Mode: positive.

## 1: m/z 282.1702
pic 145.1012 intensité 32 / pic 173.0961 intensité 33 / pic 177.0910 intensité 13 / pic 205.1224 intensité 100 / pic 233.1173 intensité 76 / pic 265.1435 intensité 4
Ion formula C15H24NO4+; adduct and structure open. Confidence 1.00. tR 582 s.
Peak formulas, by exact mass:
  265.1435 = C15H21O4+ loss of NH3
  233.1173 = C14H17O3+ loss of CH7NO
  205.1224 = C13H17O2+ loss of C2H7NO2
  177.0910 = C11H13O2+
  173.0961 = C12H13O+
  145.1012 = C11H13+

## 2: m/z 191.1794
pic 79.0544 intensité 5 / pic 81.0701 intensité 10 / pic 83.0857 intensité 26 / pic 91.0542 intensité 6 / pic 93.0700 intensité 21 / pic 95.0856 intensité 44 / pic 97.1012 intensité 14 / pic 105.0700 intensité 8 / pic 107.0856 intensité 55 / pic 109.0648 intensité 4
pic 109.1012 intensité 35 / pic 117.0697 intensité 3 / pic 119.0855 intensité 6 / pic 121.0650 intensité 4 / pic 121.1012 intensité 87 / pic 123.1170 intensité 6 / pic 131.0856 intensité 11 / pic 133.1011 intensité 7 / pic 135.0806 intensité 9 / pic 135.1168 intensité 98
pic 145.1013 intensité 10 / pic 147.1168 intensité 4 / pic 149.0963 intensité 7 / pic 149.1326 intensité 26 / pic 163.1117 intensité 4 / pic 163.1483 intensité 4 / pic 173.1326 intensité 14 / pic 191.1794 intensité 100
Ion formula C14H23+; adduct and structure open. Confidence 1.00. tR 583 s.
Peak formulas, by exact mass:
  191.1794 = C14H23+ precursor
  163.1483 = C12H19+ loss of C2H4
  149.1326 = C11H17+ loss of C3H6
  135.1168 = C10H15+ loss of C4H8
  133.1011 = C10H13+ loss of C4H10
  123.1170 = C9H15+ loss of C5H8
  121.1012 = C9H13+ loss of C5H10
  119.0855 = C9H11+ loss of C5H12
  109.1012 = C8H13+ loss of C6H10
  107.0856 = C8H11+ loss of C6H12
  105.0700 = C8H9+ loss of C6H14
  97.1012 = C7H13+ loss of C7H10
  95.0856 = C7H11+ loss of C7H12
  93.0700 = C7H9+ loss of C7H14
  91.0542 = C7H7+
  83.0857 = C6H11+
  81.0701 = C6H9+
  79.0544 = C6H7+

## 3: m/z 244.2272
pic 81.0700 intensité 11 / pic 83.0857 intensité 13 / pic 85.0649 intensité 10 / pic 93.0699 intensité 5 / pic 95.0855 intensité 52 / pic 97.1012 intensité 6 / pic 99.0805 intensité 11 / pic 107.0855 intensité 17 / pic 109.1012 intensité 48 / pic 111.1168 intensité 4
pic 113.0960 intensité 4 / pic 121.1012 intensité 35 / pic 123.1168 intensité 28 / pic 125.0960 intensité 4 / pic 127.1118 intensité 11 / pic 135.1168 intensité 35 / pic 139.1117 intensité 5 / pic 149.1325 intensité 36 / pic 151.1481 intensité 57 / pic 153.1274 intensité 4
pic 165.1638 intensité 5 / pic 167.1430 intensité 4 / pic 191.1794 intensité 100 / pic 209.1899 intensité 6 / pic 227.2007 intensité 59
Ion formula C14H30NO2+; adduct and structure open. Confidence 1.00. tR 584 s.
Peak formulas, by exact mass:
  227.2007 = C14H27O2+ loss of NH3
  209.1899 = C14H25O+ loss of H2O + NH3
  191.1794 = C14H23+ loss of 2 H2O + NH3
  165.1638 = C12H21+ loss of C2H9NO2
  151.1481 = C11H19+ loss of C3H11NO2
  149.1325 = C11H17+ loss of C3H13NO2
  127.1118 = C8H15O+
  123.1168 = C9H15+
  121.1012 = C9H13+
  111.1168 = C8H15+
  109.1012 = C8H13+
  107.0855 = C8H11+
  99.0805 = C6H11O+
  97.1012 = C7H13+
  95.0855 = C7H11+
  93.0699 = C7H9+
  85.0649 = C5H9O+
  83.0857 = C6H11+
  81.0700 = C6H9+

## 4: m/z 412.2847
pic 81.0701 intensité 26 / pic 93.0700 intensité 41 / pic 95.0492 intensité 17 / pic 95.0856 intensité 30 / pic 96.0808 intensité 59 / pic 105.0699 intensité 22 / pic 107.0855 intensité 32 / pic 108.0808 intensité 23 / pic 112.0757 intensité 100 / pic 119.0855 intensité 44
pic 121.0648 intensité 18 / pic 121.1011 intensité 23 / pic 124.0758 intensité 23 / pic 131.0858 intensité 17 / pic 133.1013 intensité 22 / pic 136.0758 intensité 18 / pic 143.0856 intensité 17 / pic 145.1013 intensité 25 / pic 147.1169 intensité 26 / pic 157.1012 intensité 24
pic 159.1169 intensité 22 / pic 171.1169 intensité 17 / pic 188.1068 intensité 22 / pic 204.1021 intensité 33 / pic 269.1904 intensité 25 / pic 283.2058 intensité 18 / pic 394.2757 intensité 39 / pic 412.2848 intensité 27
Ion formula C26H38NO3+; adduct and structure open. Confidence 0.99. tR 584 s.
Peak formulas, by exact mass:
  412.2848 = C26H38NO3+ precursor
  283.2058 = C20H27O+
  269.1904 = C19H25O+
  204.1021 = C12H14NO2+
  188.1068 = C12H14NO+
  171.1169 = C13H15+
  159.1169 = C12H15+
  157.1012 = C12H13+
  147.1169 = C11H15+
  145.1013 = C11H13+
  143.0856 = C11H11+
  136.0758 = C8H10NO+
  133.1013 = C10H13+
  131.0858 = C10H11+
  124.0758 = C7H10NO+
  121.1011 = C9H13+
  121.0648 = C8H9O+
  119.0855 = C9H11+
  112.0757 = C6H10NO+
  108.0808 = C7H10N+
  107.0855 = C8H11+
  105.0699 = C8H9+
  96.0808 = C6H10N+
  95.0856 = C7H11+
  95.0492 = C6H7O+
  93.0700 = C7H9+
  81.0701 = C6H9+

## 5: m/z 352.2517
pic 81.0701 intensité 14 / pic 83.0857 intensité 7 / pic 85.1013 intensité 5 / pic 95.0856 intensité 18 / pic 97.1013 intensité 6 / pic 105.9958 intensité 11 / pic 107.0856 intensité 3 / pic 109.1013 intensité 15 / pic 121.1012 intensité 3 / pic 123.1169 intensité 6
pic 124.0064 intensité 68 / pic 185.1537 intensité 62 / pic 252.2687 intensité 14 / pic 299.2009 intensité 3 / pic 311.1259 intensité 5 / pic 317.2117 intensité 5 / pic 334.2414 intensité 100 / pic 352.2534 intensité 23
C17H38NO4S+; most likely C17H37NO4S as [M+H]+. No structure assigned. Likely class: Organic sulfonic acids and derivatives. Confidence 0.95. tR 586 s.
Possible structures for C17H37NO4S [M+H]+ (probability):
  Capnine, CC(C)CCCCCCCCCCCC(O)C(N)CS(=O)(=O)O: 30%
  CCCCCCCCCCCCCCC(O)C(N)CS(=O)(=O)O (in silico): 8%
  none of these: 62%
Peak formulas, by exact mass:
  352.2534 = C17H38NO4S+ precursor
  334.2414 = C17H36NO3S+ loss of H2O
  252.2687 = C17H34N+ loss of H4O4S
  185.1537 = C11H21O2+
  124.0064 = C2H6NO3S+
  123.1169 = C9H15+
  109.1013 = C8H13+
  105.9958 = C2H4NO2S+
  97.1013 = C7H13+
  95.0856 = C7H11+
  85.1013 = C6H13+
  83.0857 = C6H11+
  81.0701 = C6H9+

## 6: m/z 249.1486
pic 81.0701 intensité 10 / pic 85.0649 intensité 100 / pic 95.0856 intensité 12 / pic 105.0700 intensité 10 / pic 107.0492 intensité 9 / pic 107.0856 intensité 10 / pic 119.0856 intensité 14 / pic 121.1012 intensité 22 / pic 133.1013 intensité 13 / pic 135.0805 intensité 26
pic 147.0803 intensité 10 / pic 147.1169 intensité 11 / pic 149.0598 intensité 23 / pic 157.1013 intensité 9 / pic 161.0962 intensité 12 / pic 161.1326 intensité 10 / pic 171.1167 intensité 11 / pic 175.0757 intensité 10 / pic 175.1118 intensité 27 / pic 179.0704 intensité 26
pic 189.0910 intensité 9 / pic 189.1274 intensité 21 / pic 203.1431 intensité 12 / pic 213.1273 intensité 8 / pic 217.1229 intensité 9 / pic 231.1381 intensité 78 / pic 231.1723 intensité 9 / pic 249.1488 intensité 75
C15H21O3+; most likely C15H20O3 as [M+H]+. No structure assigned. Confidence 0.89. tR 586 s.
Peak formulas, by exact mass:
  249.1488 = C15H21O3+ precursor
  231.1381 = C15H19O2+ loss of H2O
  217.1229 = C14H17O2+ loss of CH4O
  213.1273 = C15H17O+ loss of 2 H2O
  203.1431 = C14H19O+ loss of CH2O2
  189.1274 = C13H17O+ loss of C2H4O2
  189.0910 = C12H13O2+ loss of C3H8O
  179.0704 = C10H11O3+ loss of C5H10
  175.1118 = C12H15O+ loss of C3H6O2
  175.0757 = C11H11O2+ loss of C4H10O
  171.1167 = C13H15+ loss of C2H6O3
  161.1326 = C12H17+ loss of C3H4O3
  161.0962 = C11H13O+ loss of C4H8O2
  157.1013 = C12H13+ loss of C3H8O3
  149.0598 = C9H9O2+
  147.1169 = C11H15+
  147.0803 = C10H11O+
  135.0805 = C9H11O+
  133.1013 = C10H13+
  121.1012 = C9H13+
  119.0856 = C9H11+
  107.0856 = C8H11+
  107.0492 = C7H7O+
  105.0700 = C8H9+
  95.0856 = C7H11+
  85.0649 = C5H9O+
  81.0701 = C6H9+

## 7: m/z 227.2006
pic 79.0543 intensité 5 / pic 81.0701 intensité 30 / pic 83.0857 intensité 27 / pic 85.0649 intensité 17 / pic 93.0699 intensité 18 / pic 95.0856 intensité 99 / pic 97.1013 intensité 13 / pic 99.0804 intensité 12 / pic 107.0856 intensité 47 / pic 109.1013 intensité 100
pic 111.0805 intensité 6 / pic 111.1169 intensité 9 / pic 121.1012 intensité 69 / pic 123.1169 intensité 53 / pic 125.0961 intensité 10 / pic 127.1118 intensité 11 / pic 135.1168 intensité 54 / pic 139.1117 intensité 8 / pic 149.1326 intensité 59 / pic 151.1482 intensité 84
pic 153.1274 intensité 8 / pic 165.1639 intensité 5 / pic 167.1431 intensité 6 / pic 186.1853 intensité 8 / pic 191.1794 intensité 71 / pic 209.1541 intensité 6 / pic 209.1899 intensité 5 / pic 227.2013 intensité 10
Ion formula C14H27O2+; adduct and structure open. Confidence 1.00. tR 587 s.
Peak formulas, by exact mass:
  227.2013 = C14H27O2+ precursor
  209.1899 = C14H25O+ loss of H2O
  191.1794 = C14H23+ loss of 2 H2O
  167.1431 = C11H19O+ loss of C3H8O
  165.1639 = C12H21+ loss of C2H6O2
  153.1274 = C10H17O+ loss of C4H10O
  151.1482 = C11H19+ loss of C3H8O2
  149.1326 = C11H17+ loss of C3H10O2
  139.1117 = C9H15O+ loss of C5H12O
  127.1118 = C8H15O+
  125.0961 = C8H13O+
  123.1169 = C9H15+
  121.1012 = C9H13+
  111.1169 = C8H15+
  111.0805 = C7H11O+
  109.1013 = C8H13+
  107.0856 = C8H11+
  99.0804 = C6H11O+
  97.1013 = C7H13+
  95.0856 = C7H11+
  93.0699 = C7H9+
  85.0649 = C5H9O+
  83.0857 = C6H11+
  81.0701 = C6H9+
  79.0543 = C6H7+

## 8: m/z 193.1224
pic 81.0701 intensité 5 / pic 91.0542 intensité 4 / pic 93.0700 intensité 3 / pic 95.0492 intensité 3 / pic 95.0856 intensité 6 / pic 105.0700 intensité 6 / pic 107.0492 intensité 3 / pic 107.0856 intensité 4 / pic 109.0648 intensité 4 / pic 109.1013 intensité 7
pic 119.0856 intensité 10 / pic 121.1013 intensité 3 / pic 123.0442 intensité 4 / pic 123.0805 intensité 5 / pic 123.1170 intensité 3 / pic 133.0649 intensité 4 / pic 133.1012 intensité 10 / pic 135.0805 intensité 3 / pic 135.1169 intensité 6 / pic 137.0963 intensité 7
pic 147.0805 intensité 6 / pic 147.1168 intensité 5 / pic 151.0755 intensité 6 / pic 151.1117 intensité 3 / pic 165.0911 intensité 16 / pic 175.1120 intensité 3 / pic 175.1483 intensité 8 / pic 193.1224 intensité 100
Ion formula C12H17O2+; adduct and structure open. Confidence 1.00. tR 587 s.
Peak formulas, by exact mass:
  193.1224 = C12H17O2+ precursor
  175.1120 = C12H15O+ loss of H2O
  165.0911 = C10H13O2+ loss of C2H4
  151.1117 = C10H15O+ loss of C2H2O
  151.0755 = C9H11O2+ loss of C3H6
  147.1168 = C11H15+ loss of CH2O2
  147.0805 = C10H11O+ loss of C2H6O
  137.0963 = C9H13O+ loss of C3H4O
  135.1169 = C10H15+ loss of C2H2O2
  135.0805 = C9H11O+ loss of C3H6O
  133.1012 = C10H13+ loss of C2H4O2
  133.0649 = C9H9O+ loss of C3H8O
  123.1170 = C9H15+ loss of C3H2O2
  123.0805 = C8H11O+ loss of C4H6O
  123.0442 = C7H7O2+ loss of C5H10
  121.1013 = C9H13+ loss of C3H4O2
  119.0856 = C9H11+ loss of C3H6O2
  109.1013 = C8H13+ loss of C4H4O2
  109.0648 = C7H9O+ loss of C5H8O
  107.0856 = C8H11+ loss of C4H6O2
  107.0492 = C7H7O+ loss of C5H10O
  105.0700 = C8H9+ loss of C4H8O2
  95.0856 = C7H11+ loss of C5H6O2
  95.0492 = C6H7O+ loss of C6H10O
  93.0700 = C7H9+
  91.0542 = C7H7+
  81.0701 = C6H9+

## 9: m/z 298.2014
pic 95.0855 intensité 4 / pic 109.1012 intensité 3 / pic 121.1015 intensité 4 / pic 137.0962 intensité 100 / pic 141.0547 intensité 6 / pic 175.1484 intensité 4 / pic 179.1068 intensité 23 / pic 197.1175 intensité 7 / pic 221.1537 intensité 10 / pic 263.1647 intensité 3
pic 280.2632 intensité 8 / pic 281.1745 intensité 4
Ion formula C16H28NO4+; adduct and structure open. Confidence 1.00. tR 588 s.
Peak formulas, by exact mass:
  281.1745 = C16H25O4+ loss of NH3
  221.1537 = C14H21O2+ loss of C2H7NO2
  197.1175 = C11H17O3+
  179.1068 = C11H15O2+
  141.0547 = C7H9O3+
  137.0962 = C9H13O+
  121.1015 = C9H13+

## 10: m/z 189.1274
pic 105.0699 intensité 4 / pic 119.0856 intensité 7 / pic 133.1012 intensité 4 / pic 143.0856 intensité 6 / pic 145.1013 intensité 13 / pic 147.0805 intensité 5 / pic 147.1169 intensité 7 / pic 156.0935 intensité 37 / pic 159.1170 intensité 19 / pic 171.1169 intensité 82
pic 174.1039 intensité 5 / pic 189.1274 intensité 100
Ion formula C13H17O+; adduct and structure open. Confidence 1.00. tR 589 s.
Peak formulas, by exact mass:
  189.1274 = C13H17O+ precursor
  171.1169 = C13H15+ loss of H2O
  159.1170 = C12H15+ loss of CH2O
  156.0935 = C12H12+•
  147.1169 = C11H15+ loss of C2H2O
  147.0805 = C10H11O+ loss of C3H6
  145.1013 = C11H13+ loss of C2H4O
  143.0856 = C11H11+ loss of C2H6O
  133.1012 = C10H13+ loss of C3H4O
  119.0856 = C9H11+ loss of C4H6O
  105.0699 = C8H9+ loss of C5H8O

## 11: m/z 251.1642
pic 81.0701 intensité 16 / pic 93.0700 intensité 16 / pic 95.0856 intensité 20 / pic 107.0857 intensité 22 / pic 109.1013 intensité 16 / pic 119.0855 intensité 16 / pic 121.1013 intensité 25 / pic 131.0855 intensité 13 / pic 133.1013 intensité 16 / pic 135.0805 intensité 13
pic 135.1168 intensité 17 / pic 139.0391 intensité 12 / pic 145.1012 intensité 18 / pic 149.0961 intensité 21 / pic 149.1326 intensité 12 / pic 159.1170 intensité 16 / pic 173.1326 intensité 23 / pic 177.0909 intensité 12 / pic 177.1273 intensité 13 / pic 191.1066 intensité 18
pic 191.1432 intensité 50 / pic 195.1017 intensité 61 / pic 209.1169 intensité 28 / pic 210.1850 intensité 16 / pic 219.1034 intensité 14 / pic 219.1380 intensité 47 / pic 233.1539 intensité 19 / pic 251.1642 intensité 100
C15H23O3+; most likely C15H22O3 as [M+H]+. No structure assigned. Confidence 0.93. tR 589 s.
Peak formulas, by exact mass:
  251.1642 = C15H23O3+ precursor
  233.1539 = C15H21O2+ loss of H2O
  219.1380 = C14H19O2+ loss of CH4O
  209.1169 = C12H17O3+ loss of C3H6
  195.1017 = C11H15O3+ loss of C4H8
  191.1432 = C13H19O+ loss of C2H4O2
  191.1066 = C12H15O2+ loss of C3H8O
  177.1273 = C12H17O+ loss of C3H6O2
  177.0909 = C11H13O2+ loss of C4H10O
  173.1326 = C13H17+ loss of C2H6O3
  159.1170 = C12H15+ loss of C3H8O3
  149.1326 = C11H17+
  149.0961 = C10H13O+
  145.1012 = C11H13+
  139.0391 = C7H7O3+
  135.1168 = C10H15+
  135.0805 = C9H11O+
  133.1013 = C10H13+
  131.0855 = C10H11+
  121.1013 = C9H13+
  119.0855 = C9H11+
  109.1013 = C8H13+
  107.0857 = C8H11+
  95.0856 = C7H11+
  93.0700 = C7H9+
  81.0701 = C6H9+

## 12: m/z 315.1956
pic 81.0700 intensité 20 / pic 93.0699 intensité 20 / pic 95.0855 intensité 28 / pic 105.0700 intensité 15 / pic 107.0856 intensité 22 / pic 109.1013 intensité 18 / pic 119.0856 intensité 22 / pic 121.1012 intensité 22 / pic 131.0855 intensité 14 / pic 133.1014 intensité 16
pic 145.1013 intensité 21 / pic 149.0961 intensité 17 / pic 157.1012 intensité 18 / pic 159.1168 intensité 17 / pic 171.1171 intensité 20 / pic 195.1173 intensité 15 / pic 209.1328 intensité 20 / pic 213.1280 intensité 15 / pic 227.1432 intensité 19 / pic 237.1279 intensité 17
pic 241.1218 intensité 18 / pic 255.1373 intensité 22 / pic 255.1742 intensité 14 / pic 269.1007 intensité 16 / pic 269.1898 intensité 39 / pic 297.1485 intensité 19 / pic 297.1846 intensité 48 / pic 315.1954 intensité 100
Ion formula C20H27O3+; adduct and structure open. Confidence 1.00. tR 589 s.
Peak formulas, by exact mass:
  315.1954 = C20H27O3+ precursor
  297.1846 = C20H25O2+ loss of H2O
  269.1898 = C19H25O+ loss of CH2O2
  255.1742 = C18H23O+ loss of C2H4O2
  255.1373 = C17H19O2+ loss of C3H8O
  241.1218 = C16H17O2+ loss of C4H10O
  237.1279 = C17H17O+ loss of C3H10O2
  227.1432 = C16H19O+ loss of C4H8O2
  213.1280 = C15H17O+
  209.1328 = C16H17+
  195.1173 = C15H15+
  171.1171 = C13H15+
  159.1168 = C12H15+
  157.1012 = C12H13+
  149.0961 = C10H13O+
  145.1013 = C11H13+
  133.1014 = C10H13+
  131.0855 = C10H11+
  121.1012 = C9H13+
  119.0856 = C9H11+
  109.1013 = C8H13+
  107.0856 = C8H11+
  105.0700 = C8H9+
  95.0855 = C7H11+
  93.0699 = C7H9+
  81.0700 = C6H9+

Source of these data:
Source given for the study: environmental samples
MS platform: Q Exactive
Preparation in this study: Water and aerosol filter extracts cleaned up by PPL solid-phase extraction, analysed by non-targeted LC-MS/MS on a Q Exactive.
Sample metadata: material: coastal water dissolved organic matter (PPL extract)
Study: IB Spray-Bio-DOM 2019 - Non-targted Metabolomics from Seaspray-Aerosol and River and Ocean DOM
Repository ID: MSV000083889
